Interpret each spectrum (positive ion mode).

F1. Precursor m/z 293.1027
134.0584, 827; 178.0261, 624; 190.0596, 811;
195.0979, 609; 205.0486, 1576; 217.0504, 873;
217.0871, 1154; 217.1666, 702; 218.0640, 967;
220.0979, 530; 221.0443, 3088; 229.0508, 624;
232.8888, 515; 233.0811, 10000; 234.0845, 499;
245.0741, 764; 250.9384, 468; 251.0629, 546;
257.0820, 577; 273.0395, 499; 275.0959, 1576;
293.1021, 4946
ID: C15H17O6+; most likely C15H16O6 as [M+H]+. No structure assigned. Class: Coumarins and derivatives. (p = 0.91). RT = 199 s.
Structure candidates for C15H16O6 [M+H]+, most likely first: Grandmarin, COc1cc2c(c3oc(=O)ccc13)C(O)C(O)C(C)(C)O2, p=0.31 | other, p=0.69
Peak formulas, by exact mass: 293.1021 C15H17O6+ precursor | 257.0820 C15H13O4+ (loss of 2 H2O) | 233.0811 C13H13O4+ (loss of C2H4O2) | 229.0508 C13H9O4+ (loss of C2H8O2) | 221.0443 C11H9O5+ (loss of C4H8O) | 217.0871 C13H13O3+ (loss of C2H4O3) | 217.0504 C12H9O4+ (loss of C3H8O2) | 205.0486 C11H9O4+ (loss of C4H8O2)

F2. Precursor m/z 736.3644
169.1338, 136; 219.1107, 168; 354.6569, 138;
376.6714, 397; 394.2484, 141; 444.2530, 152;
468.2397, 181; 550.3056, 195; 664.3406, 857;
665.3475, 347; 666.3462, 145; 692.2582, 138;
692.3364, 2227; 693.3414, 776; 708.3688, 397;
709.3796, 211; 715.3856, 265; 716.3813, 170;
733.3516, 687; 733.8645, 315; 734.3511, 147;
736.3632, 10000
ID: C35H51N7NaO9+; most likely C35H51N7O9 as [M+Na]+. No structure assigned. Class: Carboxylic acids and derivatives. (p = 0.91). RT = 216 s.
Peak formulas, by exact mass: 736.3632 C35H51N7NaO9+ precursor | 708.3688 C34H51N7NaO8+ (loss of CO) | 169.1338 C9H17N2O+

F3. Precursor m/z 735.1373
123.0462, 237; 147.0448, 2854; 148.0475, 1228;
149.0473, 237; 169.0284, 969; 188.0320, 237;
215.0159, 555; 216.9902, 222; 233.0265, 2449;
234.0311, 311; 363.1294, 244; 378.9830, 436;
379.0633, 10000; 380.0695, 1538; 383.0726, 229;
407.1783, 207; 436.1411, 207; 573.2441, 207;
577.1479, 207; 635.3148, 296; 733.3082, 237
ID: Composition C30H32NaO20+; not identified further. (p = 0.98). RT = 83 s.
Peak formulas, by exact mass: 233.0265 C6H10NaO8+ | 215.0159 C6H8NaO7+ | 147.0448 C9H7O2+

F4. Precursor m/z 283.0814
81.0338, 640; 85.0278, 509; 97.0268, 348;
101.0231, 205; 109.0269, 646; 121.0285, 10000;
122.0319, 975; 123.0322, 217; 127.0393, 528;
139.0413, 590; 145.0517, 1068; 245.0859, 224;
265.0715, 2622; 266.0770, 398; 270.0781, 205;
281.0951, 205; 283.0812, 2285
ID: Composition C13H15O7+; not identified further. (p = 1.00). RT = 129 s.
Peak formulas, by exact mass: 283.0812 C13H15O7+ precursor | 265.0715 C13H13O6+ (loss of H2O) | 127.0393 C6H7O3+ | 121.0285 C7H5O2+ | 85.0278 C4H5O2+ | 81.0338 C5H5O+

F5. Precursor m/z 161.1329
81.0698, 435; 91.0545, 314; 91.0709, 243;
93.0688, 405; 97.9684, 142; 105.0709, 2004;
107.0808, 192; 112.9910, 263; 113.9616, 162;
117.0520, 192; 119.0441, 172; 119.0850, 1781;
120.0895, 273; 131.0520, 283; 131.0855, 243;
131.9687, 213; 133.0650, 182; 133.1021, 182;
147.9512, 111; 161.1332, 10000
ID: Composition C12H17+; not identified further. (p = 1.00). RT = 108 s.
Peak formulas, by exact mass: 161.1332 C12H17+ precursor | 133.1021 C10H13+ (loss of C2H4) | 131.0855 C10H11+ (loss of C2H6) | 119.0850 C9H11+ (loss of C3H6) | 105.0709 C8H9+ (loss of C4H8) | 93.0688 C7H9+ (loss of C5H8) | 91.0545 C7H7+ (loss of C5H10) | 81.0698 C6H9+ (loss of C6H8)

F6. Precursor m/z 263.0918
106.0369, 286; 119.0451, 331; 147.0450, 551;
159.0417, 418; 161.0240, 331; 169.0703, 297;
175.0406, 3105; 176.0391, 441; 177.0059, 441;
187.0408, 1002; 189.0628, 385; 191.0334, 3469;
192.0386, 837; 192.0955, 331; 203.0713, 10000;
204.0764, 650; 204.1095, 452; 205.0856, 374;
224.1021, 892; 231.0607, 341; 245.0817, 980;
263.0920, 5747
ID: Composition C14H15O5+; not identified further. Class: Coumarins and derivatives. (p = 1.00). RT = 162 s.
Peak formulas, by exact mass: 263.0920 C14H15O5+ precursor | 245.0817 C14H13O4+ (loss of H2O) | 203.0713 C12H11O3+ (loss of C2H4O2) | 191.0334 C10H7O4+ (loss of C4H8O) | 187.0408 C11H7O3+ (loss of C3H8O2) | 175.0406 C10H7O3+ (loss of C4H8O2) | 147.0450 C9H7O2+

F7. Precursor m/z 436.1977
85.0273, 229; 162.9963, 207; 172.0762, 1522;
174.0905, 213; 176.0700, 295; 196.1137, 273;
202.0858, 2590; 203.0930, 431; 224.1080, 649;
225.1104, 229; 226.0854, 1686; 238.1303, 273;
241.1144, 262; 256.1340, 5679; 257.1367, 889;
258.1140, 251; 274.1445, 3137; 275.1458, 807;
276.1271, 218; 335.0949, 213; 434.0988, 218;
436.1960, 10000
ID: C22H30NO8+; most likely C22H29NO8 as [M+H]+. No structure assigned. Class: Quinolines and derivatives. (p = 0.94). RT = 97 s.
Peak formulas, by exact mass: 436.1960 C22H30NO8+ precursor | 274.1445 C16H20NO3+ | 258.1140 C15H16NO3+ | 256.1340 C16H18NO2+ | 238.1303 C9H20NO6+ | 226.0854 C14H12NO2+ | 224.1080 C15H14NO+ | 203.0930 C9H15O5+ | 202.0858 C12H12NO2+ | 196.1137 C14H14N+ | 176.0700 C10H10NO2+ | 172.0762 C11H10NO+ | 85.0273 C4H5O2+

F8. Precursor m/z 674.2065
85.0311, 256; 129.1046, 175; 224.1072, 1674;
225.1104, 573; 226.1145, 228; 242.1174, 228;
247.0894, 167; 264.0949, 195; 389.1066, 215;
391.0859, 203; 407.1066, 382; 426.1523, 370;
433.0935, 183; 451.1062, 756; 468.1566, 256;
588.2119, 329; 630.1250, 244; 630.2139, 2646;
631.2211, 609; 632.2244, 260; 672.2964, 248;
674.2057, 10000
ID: Composition C30H37NNaO15+; not identified further. This ion alone may not settle the call. (p = 0.93). RT = 163 s.
Peak formulas, by exact mass: 674.2057 C30H37NNaO15+ precursor | 630.2139 C29H37NNaO13+ (loss of CO2) | 588.2119 C29H34NO12+ (loss of CH3NaO3) | 224.1072 C15H14NO+

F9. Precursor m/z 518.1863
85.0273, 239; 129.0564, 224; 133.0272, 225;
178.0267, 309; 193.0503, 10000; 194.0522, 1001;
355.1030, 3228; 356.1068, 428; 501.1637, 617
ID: C22H32NO13+; most likely C22H28O13 as [M+NH4]+. No structure assigned. Class: Coumarins and derivatives. (p = 1.00). RT = 98 s.
Structure candidates for C22H28O13 [M+NH4]+, most likely first: COc1cc2ccc(=O)oc2cc1OC1OC(COC2OC(C)C(O)C(O)C2O)C(O)C(O)C1O, p=0.19 | COc1cc2oc(=O)ccc2cc1OC1OC(COC2OC(C)C(O)C(O)C2O)C(O)C(O)C1O (in silico), p=0.03 | other, p=0.78
Peak formulas, by exact mass: 501.1637 C22H29O13+ (loss of NH3) | 355.1030 C16H19O9+ | 193.0503 C10H9O4+

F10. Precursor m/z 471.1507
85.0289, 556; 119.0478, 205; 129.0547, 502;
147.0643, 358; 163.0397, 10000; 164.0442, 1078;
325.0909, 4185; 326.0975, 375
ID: C21H27O12+; most likely C21H26O12 as [M+H]+. No structure assigned. (p = 0.98). RT = 94 s.
Structure candidates for C21H26O12 [M+H]+, most likely first: CC1OC(OCC2OC(Oc3ccc4ccc(=O)oc4c3)C(O)C(O)C2O)C(O)C(O)C1O, p=0.43 | CC1OC(OC2C(Oc3ccc4ccc(=O)oc4c3)OC(CO)C(O)C2O)C(O)C(O)C1O, p=0.06 | other, p=0.51
Peak formulas, by exact mass: 325.0909 C15H17O8+ | 163.0397 C9H7O3+ | 129.0547 C6H9O3+ | 85.0289 C4H5O2+

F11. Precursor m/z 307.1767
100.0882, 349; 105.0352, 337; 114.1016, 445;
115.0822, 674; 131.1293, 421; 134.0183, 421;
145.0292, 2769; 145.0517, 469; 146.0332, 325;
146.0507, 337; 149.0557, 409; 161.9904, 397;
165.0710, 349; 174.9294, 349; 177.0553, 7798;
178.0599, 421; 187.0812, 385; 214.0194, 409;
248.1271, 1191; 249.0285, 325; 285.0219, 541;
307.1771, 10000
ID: C15H23N4O3+; most likely C15H22N4O3 as [M+H]+. No structure assigned. Class: Cinnamic acids and derivatives. (p = 0.98). RT = 104 s.
Structure candidates for C15H22N4O3 [M+H]+, most likely first: Feruloyl agmatine, COc1cc(C=CC(=O)NCCCCNC(=N)N)ccc1O, p=0.43 | other, p=0.57
Peak formulas, by exact mass: 307.1771 C15H23N4O3+ precursor | 187.0812 C6H11N4O3+ | 177.0553 C10H9O3+ | 165.0710 C13H9+ | 145.0517 C7H5N4+ | 145.0292 C9H5O2+ | 131.1293 C5H15N4+ | 114.1016 C5H12N3+

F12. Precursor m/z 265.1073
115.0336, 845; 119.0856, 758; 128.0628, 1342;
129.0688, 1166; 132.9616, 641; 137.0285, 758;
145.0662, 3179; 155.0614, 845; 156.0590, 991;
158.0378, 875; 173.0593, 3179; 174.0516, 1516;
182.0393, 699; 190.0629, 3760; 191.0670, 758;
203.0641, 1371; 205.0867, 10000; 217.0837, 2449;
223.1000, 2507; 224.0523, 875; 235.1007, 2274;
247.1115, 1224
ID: Composition C14H17O5+; not identified further. (p = 0.99). RT = 212 s.
Peak formulas, by exact mass: 205.0867 C12H13O3+ (loss of C2H4O2) | 173.0593 C11H9O2+ (loss of C3H8O3) | 145.0662 C10H9O+ | 129.0688 C10H9+ | 119.0856 C9H11+

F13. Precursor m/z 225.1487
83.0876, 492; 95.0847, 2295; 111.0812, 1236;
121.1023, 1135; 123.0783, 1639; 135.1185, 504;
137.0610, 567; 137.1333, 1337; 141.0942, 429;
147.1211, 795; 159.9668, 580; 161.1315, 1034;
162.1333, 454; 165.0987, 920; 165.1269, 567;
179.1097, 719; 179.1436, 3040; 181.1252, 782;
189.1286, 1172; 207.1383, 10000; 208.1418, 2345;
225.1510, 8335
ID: C13H21O3+; most likely C13H20O3 as [M+H]+. No structure assigned. (p = 0.91). RT = 133 s.
Peak formulas, by exact mass: 225.1510 C13H21O3+ precursor | 207.1383 C13H19O2+ (loss of H2O) | 189.1286 C13H17O+ (loss of 2 H2O) | 179.1436 C12H19O+ (loss of CH2O2) | 165.1269 C11H17O+ (loss of C2H4O2) | 161.1315 C12H17+ (loss of CH2O2 + H2O) | 137.1333 C10H17+ (loss of C3H4O3) | 137.0610 C8H9O2+ (loss of C5H12O) | 121.1023 C9H13+ | 111.0812 C7H11O+ | 95.0847 C7H11+

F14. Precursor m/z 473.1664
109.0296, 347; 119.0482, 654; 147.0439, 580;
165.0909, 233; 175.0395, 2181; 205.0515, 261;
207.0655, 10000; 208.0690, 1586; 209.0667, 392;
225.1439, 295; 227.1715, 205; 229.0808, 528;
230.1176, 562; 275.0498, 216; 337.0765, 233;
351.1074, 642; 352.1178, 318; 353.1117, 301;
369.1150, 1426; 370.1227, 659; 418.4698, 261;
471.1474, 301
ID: C21H29O12+; most likely C21H28O12 as [M+H]+. No structure assigned. Class: Cinnamic acids and derivatives. (p = 0.96). RT = 168 s.
Structure candidates for C21H28O12 [M+H]+, most likely first: COc1cc(C=CC(=O)OCC2OC(OC(C)(C)C(=O)O)C(O)C(O)C2O)cc(OC)c1O, p=0.52 | other, p=0.48
Peak formulas, by exact mass: 351.1074 C17H19O8+ | 207.0655 C11H11O4+ | 175.0395 C10H7O3+ | 147.0439 C9H7O2+ | 119.0482 C8H7O+

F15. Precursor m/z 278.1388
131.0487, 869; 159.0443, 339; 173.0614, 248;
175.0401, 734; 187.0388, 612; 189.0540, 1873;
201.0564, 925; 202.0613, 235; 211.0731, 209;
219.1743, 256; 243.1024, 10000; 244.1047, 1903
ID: C15H20NO4+; most likely C15H16O4 as [M+NH4]+. No structure assigned. Class: Coumarins and derivatives. (p = 0.99). RT = 234 s.
Peak formulas, by exact mass: 243.1024 C15H15O3+ (loss of H2O + NH3) | 201.0564 C12H9O3+ (loss of C3H11NO) | 189.0540 C11H9O3+ (loss of C4H11NO) | 175.0401 C10H7O3+ | 131.0487 C9H7O+

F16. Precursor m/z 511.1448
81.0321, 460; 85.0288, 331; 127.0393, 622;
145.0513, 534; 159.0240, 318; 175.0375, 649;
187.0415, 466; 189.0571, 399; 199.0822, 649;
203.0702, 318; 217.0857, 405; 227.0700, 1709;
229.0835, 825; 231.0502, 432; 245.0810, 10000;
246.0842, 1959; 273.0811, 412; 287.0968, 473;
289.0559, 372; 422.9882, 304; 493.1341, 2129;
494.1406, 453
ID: C23H27O13+; most likely C23H26O13 as [M+H]+. No structure assigned. Class: Coumarins and derivatives. (p = 0.93). RT = 174 s.
Structure candidates for C23H26O13 [M+H]+, most likely first: CC1(C)Oc2ccc3ccc(=O)oc3c2C(O)C1OC1OC(COC(=O)CC(=O)O)C(O)C(O)C1O (in silico), p=0.14 | other, p=0.86
Peak formulas, by exact mass: 493.1341 C23H25O12+ (loss of H2O) | 287.0968 C9H19O10+ | 273.0811 C8H17O10+ | 245.0810 C14H13O4+ | 231.0502 C9H11O7+ | 227.0700 C14H11O3+ | 217.0857 C13H13O3+ | 199.0822 C6H15O7+ | 127.0393 C6H7O3+ | 81.0321 C5H5O+

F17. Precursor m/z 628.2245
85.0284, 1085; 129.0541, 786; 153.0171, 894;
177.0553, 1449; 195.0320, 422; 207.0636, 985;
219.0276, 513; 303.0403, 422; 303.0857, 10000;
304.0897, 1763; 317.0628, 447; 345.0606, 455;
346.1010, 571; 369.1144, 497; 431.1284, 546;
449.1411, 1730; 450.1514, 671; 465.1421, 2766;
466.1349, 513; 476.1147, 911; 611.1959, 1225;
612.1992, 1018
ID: Hesperidin, COc1ccc(C2CC(=O)c3c(O)cc(OC4OC(COC5OC(C)C(O)C(O)C5O)C(O)C(O)C4O)cc3O2)cc1O or a close isomer (C28H34O15, [M+NH4]+). (p = 0.93). RT = 167 s.
Structure candidates for C28H34O15 [M+NH4]+, most likely first: Hesperidin, COc1ccc(C2CC(=O)c3c(O)cc(OC4OC(COC5OC(C)C(O)C(O)C5O)C(O)C(O)C4O)cc3O2)cc1O, p=0.35 | Neohesperidin, COc1ccc(C2CC(=O)c3c(O)cc(OC4OC(CO)C(O)C(O)C4OC4OC(C)C(O)C(O)C4O)cc3O2)cc1O, p=0.11 | Clematin, COc1cc(C2CC(=O)c3c(O)cc(OC4OC(COC5OC(C)C(O)C(O)C5O)C(O)C(O)C4O)cc3O2)ccc1O, p=0.04 | other, p=0.50
Peak formulas, by exact mass: 611.1959 C28H35O15+ (loss of NH3) | 466.1349 C21H24NO11+ | 465.1421 C22H25O11+ | 449.1411 C22H25O10+ | 346.1010 C10H20NO12+ | 345.0606 C17H13O8+ | 303.0857 C16H15O6+ | 219.0276 C11H7O5+ | 207.0636 C11H11O4+ | 177.0553 C10H9O3+ | 153.0171 C7H5O4+ | 129.0541 C6H9O3+ | 85.0284 C4H5O2+

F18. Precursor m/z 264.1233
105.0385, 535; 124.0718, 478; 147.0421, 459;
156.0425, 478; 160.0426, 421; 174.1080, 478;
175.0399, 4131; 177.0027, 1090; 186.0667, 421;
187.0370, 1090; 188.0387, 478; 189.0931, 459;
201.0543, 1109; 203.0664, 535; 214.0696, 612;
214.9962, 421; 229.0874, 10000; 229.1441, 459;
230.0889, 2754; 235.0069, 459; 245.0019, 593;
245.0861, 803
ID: Composition C14H18NO4+; not identified further. (p = 0.95). RT = 177 s.
Peak formulas, by exact mass: 229.0874 C14H13O3+ (loss of H2O + NH3) | 201.0543 C12H9O3+ (loss of C2H9NO) | 175.0399 C10H7O3+ (loss of C4H11NO)

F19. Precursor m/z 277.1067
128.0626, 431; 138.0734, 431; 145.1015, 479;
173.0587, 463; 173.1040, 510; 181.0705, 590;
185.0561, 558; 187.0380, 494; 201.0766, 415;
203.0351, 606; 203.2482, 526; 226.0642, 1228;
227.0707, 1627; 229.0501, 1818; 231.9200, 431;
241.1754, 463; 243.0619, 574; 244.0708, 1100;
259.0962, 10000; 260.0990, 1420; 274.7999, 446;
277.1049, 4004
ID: C15H17O5+; most likely C15H16O5 as [M+H]+. No structure assigned. Class: Coumarins and derivatives. (p = 0.91). RT = 209 s.
Peak formulas, by exact mass: 277.1049 C15H17O5+ precursor | 259.0962 C15H15O4+ (loss of H2O) | 229.0501 C13H9O4+ (loss of C2H8O) | 227.0707 C14H11O3+ (loss of CH6O2) | 203.0351 C11H7O4+ (loss of C4H10O) | 201.0766 C9H13O5+ (loss of C6H4) | 187.0380 C11H7O3+ (loss of C4H10O2) | 173.0587 C11H9O2+ | 145.1015 C11H13+

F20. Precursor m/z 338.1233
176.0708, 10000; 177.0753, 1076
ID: C16H20NO7+; most likely C16H19NO7 as [M+H]+. No structure assigned. (p = 0.98). RT = 105 s.
Structure candidates for C16H19NO7 [M+H]+, most likely first: Cn1c(=O)cc(OC2OC(CO)C(O)C(O)C2O)c2ccccc21 (in silico), p=0.14 | other, p=0.86
Peak formulas, by exact mass: 176.0708 C10H10NO2+

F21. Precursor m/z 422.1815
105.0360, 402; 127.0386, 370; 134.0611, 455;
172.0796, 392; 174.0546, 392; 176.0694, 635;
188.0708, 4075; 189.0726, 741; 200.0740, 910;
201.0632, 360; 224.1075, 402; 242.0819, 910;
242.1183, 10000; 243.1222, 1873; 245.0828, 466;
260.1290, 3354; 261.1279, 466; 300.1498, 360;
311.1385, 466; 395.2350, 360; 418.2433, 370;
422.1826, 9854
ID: C21H28NO8+; most likely C21H27NO8 as [M+H]+. No structure assigned. Class: Quinolines and derivatives. (p = 0.94). RT = 147 s.
Peak formulas, by exact mass: 422.1826 C21H28NO8+ precursor | 261.1279 C19H17O+ | 260.1290 C15H18NO3+ | 245.0828 C14H13O4+ | 242.1183 C15H16NO2+ | 242.0819 C14H12NO3+ | 224.1075 C15H14NO+ | 188.0708 C11H10NO2+ | 176.0694 C10H10NO2+ | 134.0611 C8H8NO+

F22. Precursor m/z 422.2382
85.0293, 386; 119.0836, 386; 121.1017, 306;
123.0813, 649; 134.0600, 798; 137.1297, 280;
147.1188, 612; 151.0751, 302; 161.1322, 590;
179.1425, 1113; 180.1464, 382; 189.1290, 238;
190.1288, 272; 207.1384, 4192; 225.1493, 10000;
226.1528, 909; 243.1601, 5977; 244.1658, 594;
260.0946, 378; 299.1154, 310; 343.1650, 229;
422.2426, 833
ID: C19H36NO9+; most likely C19H32O9 as [M+NH4]+. No structure assigned. (p = 0.94). RT = 133 s.
Peak formulas, by exact mass: 422.2426 C19H36NO9+ precursor | 243.1601 C13H23O4+ | 225.1493 C13H21O3+ | 207.1384 C13H19O2+ | 179.1425 C12H19O+ | 161.1322 C12H17+ | 123.0813 C8H11O+

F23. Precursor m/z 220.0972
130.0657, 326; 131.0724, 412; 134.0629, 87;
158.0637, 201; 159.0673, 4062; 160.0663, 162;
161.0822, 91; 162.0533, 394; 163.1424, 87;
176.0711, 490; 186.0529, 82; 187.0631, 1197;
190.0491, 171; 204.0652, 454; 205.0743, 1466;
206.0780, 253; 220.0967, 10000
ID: Composition C12H14NO3+; not identified further. (p = 1.00). RT = 230 s.
Peak formulas, by exact mass: 220.0967 C12H14NO3+ precursor | 204.0652 C11H10NO3+ (loss of CH4) | 190.0491 C10H8NO3+ (loss of C2H6) | 176.0711 C10H10NO2+ (loss of C2H4O) | 130.0657 C9H8N+ (loss of C3H6O3)

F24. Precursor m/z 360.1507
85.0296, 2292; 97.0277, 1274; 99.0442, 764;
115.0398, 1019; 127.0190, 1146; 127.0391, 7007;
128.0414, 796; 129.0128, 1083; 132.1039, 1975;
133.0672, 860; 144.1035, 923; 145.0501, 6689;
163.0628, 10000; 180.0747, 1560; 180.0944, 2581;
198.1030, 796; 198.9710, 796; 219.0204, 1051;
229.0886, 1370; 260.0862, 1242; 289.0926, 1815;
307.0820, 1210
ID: Composition C12H26NO11+; not identified further. (p = 0.97). RT = 20 s.
Peak formulas, by exact mass: 289.0926 C12H17O8+ (loss of H9NO3) | 145.0501 C6H9O4+ | 127.0391 C6H7O3+ | 115.0398 C5H7O3+ | 99.0442 C5H7O2+ | 97.0277 C5H5O2+ | 85.0296 C4H5O2+

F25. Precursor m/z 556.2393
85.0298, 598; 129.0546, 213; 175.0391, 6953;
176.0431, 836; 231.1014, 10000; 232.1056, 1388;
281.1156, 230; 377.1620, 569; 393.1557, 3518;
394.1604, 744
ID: C26H38NO12+; most likely C26H34O12 as [M+NH4]+. No structure assigned. Class: Coumarins and derivatives. (p = 0.94). RT = 170 s.
Structure candidates for C26H34O12 [M+NH4]+, most likely first: CC(C)=CCc1c(OC2OC(COC3OC(C)C(O)C(O)C3O)C(O)C(O)C2O)ccc2ccc(=O)oc12 (in silico), p=0.15 | CC(C)=CCc1cc2ccc(=O)oc2cc1OC1OC(COC2OC(C)C(O)C(O)C2O)C(O)C(O)C1O (in silico), p=0.05 | other, p=0.80
Peak formulas, by exact mass: 393.1557 C20H25O8+ | 377.1620 C20H25O7+ | 231.1014 C14H15O3+ | 175.0391 C10H7O3+ | 85.0298 C4H5O2+

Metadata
Sample origin: Citrus sinensis
Mass spectrometer: maXis 4G
Preparation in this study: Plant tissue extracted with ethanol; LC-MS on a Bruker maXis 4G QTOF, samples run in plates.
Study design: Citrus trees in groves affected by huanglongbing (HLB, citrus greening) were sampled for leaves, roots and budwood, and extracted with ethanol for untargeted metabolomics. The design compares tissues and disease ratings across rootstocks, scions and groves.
Strain: Valencia
Hlb disease rating: 2
Genotype: rootstock: Swingle
Health: Unclassified
Material: Roots
Project: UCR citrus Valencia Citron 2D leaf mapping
